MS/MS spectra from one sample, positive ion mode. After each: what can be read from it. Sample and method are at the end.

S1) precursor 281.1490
'72.081','100' "C4H10N+";
'136.075','37' "C8H10NO+ loss of C6H11NO3";
'120.080','36';
'166.086','16';
'182.081','16' "C9H12NO3+ loss of C5H9NO";
'91.054','12' "C7H7+ loss of C7H14N2O4";
'88.039','11';
'55.054','11' "C4H7+";
'281.148','9' "precursor";
'235.107','7';
'175.086','6';
'200.070','6';
'119.049','6' "C8H7O+ loss of C6H14N2O3";
'246.075','5';
'165.054','5' "C9H9O3+ loss of C5H12N2O";
'221.092','4';
'103.054','3';
'104.053','3';
'56.050','2';
'130.065','2';
'123.044','2' "C7H7O2+ loss of C7H14N2O2";
'263.102','2';
'201.074','2';
'131.049','2';
'247.079','2';
'70.029','2';
'235.143','2' "C13H19N2O2+ loss of CH2O2";
'172.075','2'
Annotation: Formula C14H20N2O4, ion [M+H]+. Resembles Val-Tyr (CC(C)C(N)C(=O)NC(Cc1ccc(O)cc1)C(=O)O) but not peak for peak; possibly an isomer. It comes off at 0.9 min.

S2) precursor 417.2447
'417.244','100' "precursor";
'86.096','92' "C5H12N+";
'70.065','57' "C4H8N+";
'72.081','17' "C4H10N+";
'175.119','15' "C6H15N4O2+";
'112.087','14' "C5H10N3+";
'84.081','11' "C5H10N+";
'116.070','9' "C5H10NO2+";
'129.102','9' "C6H13N2O+";
'60.056','8';
'60.045','7' "C2H6NO+";
'225.170','7' "C11H21N4O+ loss of C6H12N2O5";
'158.092','7' "C6H12N3O2+";
'69.070','6' "C5H9+";
'156.112','6' "C7H14N3O+";
'115.086','5' "C5H11N2O+";
'84.044','5' "C4H6NO+";
'271.175','3';
'102.055','3';
'183.149','3';
'120.080','3';
'87.100','3';
'399.233','3';
'110.071','2';
'173.128','2';
'400.220','2';
'130.086','2';
'213.160','2'
Annotation: C17H33N6O6+; most likely C17H32N6O6 as [M+H]+. No structure assigned. Class: Polypeptides. Confidence 0.98. It comes off at 0.9 min.

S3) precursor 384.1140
'252.072','100' "C9H10N5O4+ (piece *n1cnc2c(NC(CC(=O)O)C(=O)O)ncnc21)";
'162.077','36' "C7H8N5+";
'384.114','26' "precursor";
'136.062','17' "C5H6N5+ protonated adenine";
'192.051','17' "C7H6N5O2+ loss of C7H12O6";
'188.056','12' "C8H6N5O+ loss of C6H12O7";
'234.062','11' "C9H8N5O3+ loss of C5H10O5";
'110.071','9';
'84.081','8';
'86.096','8';
'206.066','7' "C8H8N5O2+ loss of C6H10O6";
'148.062','6' "C6H6N5+";
'70.065','6';
'72.081','4';
'84.044','3';
'129.102','3';
'136.076','3';
'251.150','2';
'120.081','2';
'57.034','2';
'74.060','2';
'55.018','2';
'85.028','2';
'178.134','1'
Annotation: [M+H]+ of S-N6-succinyladenosine (C14H17N5O8); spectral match. O=C(O)CC(Nc1ncnc2c1ncn2C1OC(CO)C(O)C1O)C(=O)O. It comes off at 1.0 min.

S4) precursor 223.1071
'120.080','100' "C8H10N+ loss of C3H5NO3";
'166.086','38' "C9H12NO2+ loss of C2H3NO";
'177.102','15' "C10H13N2O+ loss of CH2O2";
'223.108','4' "precursor";
'103.054','3';
'131.049','2';
'72.081','2';
'107.049','1';
'86.096','1';
'84.081','1'
Annotation: [M+H]+ of C11H14N2O3: Glycyl-phenylalanine, NCC(=O)NC(Cc1ccccc1)C(=O)O, or an isomer much like it. Confidence 0.93. It comes off at 1.0 min.
Chance of each structure for C11H14N2O3 [M+H]+: Glycyl-phenylalanine, NCC(=O)NC(Cc1ccccc1)C(=O)O 93%; something else 7%

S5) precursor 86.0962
'86.096','100' "precursor";
'69.070','58' "C5H9+ loss of NH3";
'57.057','15';
'58.065','6' "C3H8N+ loss of C2H4";
'53.002','4';
'56.050','3' "C3H6N+ loss of C2H6";
'69.033','3';
'67.054','2';
'68.049','1';
'53.998','1'
Annotation: The ion is C5H12N+. May be an in-source fragment. Confidence 1.00. It comes off at 1.0 min.

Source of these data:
Sample origin: Mus musculus
MS platform: Q Exactive
Method: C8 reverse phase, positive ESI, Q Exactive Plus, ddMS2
Material: stomach tissue
Project: Mice GIMap Stomach Positive
Repository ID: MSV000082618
